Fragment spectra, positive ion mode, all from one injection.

dict(SpectrumId="S1", PrecMz=232.1410, PrecursorCharge="1+", data=[(60.0561, 17), (70.0654, 53, "C4H8N+"), (72.0811, 17, "C4H10N+"), (80.9480, 5), (100.0506, 10, "C3H6N3O+"), (112.0869, 8, "C5H10N3+"), (115.0867, 7, "C5H11N2O+"), (116.0706, 9, "C5H10NO2+"), (129.1023, 10, "C6H13N2O+"), (133.0608, 8), (158.0925, 11, "C6H12N3O2+ loss of C2H6N2O"), (172.1081, 13, "C7H14N3O2+ loss of CH4N2O"), (173.0921, 20, "C7H13N2O3+ loss of CH5N3"), (175.1192, 8, "C6H15N4O2+ loss of C2H3NO"), (191.0766, 4), (198.0886, 5), (215.1144, 25, "C8H15N4O3+ loss of NH3"), (232.1406, 100, "C8H18N5O3+ (precursor)")])
Interpretation: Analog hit: 2-(2-amino-5-carbamimidamidopentanamido)-3-methylpentanoic acid | CCC(C)C(NC(=O)C(N)CCCN=C(N)N)C(=O)O | [M+H]+ | delta -56.0626 | -C4H8. That gives C8H17N5O3 ([M+H]+). The formula is firmer than the structure. It comes off at 38 s.

dict(SpectrumId="S2", PrecMz=246.1560, PrecursorCharge="1+", data=[(60.0561, 11), (70.0654, 33, "C4H8N+"), (72.0810, 56, "C4H10N+"), (84.0809, 100, "C5H10N+"), (86.0965, 76, "C5H12N+"), (114.0662, 14, "C4H8N3O+"), (116.0706, 10, "C5H10NO2+"), (129.1022, 63, "C6H13N2O+"), (130.0499, 11, "C5H8NO3+"), (130.0863, 33, "C6H12NO2+"), (133.0607, 31, "C4H9N2O3+"), (147.0764, 21, "C5H11N2O3+ loss of C4H9N3"), (147.1127, 57, "C6H15N2O2+ loss of C3H5N3O"), (158.0924, 17, "C6H12N3O2+ loss of C3H8N2O"), (175.1190, 38, "C6H15N4O2+ loss of C3H5NO"), (229.1292, 12, "C9H17N4O3+ loss of NH3"), (229.1549, 17), (246.1560, 94, "C9H20N5O3+ (precursor)")])
Interpretation: Ion C9H20N5O3+, likely [M+H]+ of C9H19N5O3; structure open. Class: Carboxylic acids and derivatives. It comes off at 38 s.
Ranked candidates for C9H19N5O3 [M+H]+: alanylarginine, CC(N)C(=O)NC(CCCN=C(N)N)C(=O)O: 0.15; Arginylalanine, CC(NC(=O)C(N)CCCNC(=N)N)C(=O)O: 0.04; other: 0.81

dict(SpectrumId="S3", PrecMz=347.1925, PrecursorCharge="1+", data=[(70.0655, 11, "C4H8N+"), (72.0811, 21, "C4H10N+"), (84.0810, 53, "C5H10N+"), (86.0966, 100, "C5H12N+"), (129.1023, 98, "C6H13N2O+"), (130.0500, 10, "C5H8NO3+"), (131.1180, 18, "C6H15N2O+"), (147.0765, 13, "C5H11N2O3+"), (147.1128, 9, "C6H15N2O2+"), (173.1286, 9, "C8H17N2O2+"), (175.1197, 7, "C6H15N4O2+"), (216.0984, 15, "C8H14N3O4+"), (217.0821, 12, "C8H13N2O5+"), (225.1236, 7, "C11H17N2O3+"), (228.1344, 8, "C10H18N3O3+"), (234.1088, 9, "C8H16N3O5+"), (242.1502, 15, "C11H20N3O3+"), (329.1829, 7, "C14H25N4O5+ loss of H2O")])
Interpretation: Ion C14H27N4O6+, likely [M+H]+ of C14H26N4O6; structure open. It comes off at 42 s.
Ranked candidates for C14H26N4O6 [M+H]+: Ile-Gln-Ser, CCC(C)C(N)C(=O)NC(CCC(N)=O)C(=O)NC(CO)C(=O)O: 0.06; Leu-Gln-Ser, CC(C)CC(N)C(=O)NC(CCC(N)=O)C(=O)NC(CO)C(=O)O: 0.06; other: 0.88

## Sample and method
Sample origin: Bacteroides thetaiotaomicron
Instrument: Q Exactive
Preparation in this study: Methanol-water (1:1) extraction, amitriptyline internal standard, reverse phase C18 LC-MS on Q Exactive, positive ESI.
Run details: time: 6 h; medium: diluted BHI; setting: anaerobic; strain: VPI-5482; treatment: none (BHI only); dose: 100 uL; material: culture supernatant; extract: methanol-water (1:1); method: C18 reverse phase, positive ESI, Q Exactive
Title: Bacteroides thetaiotaomicron
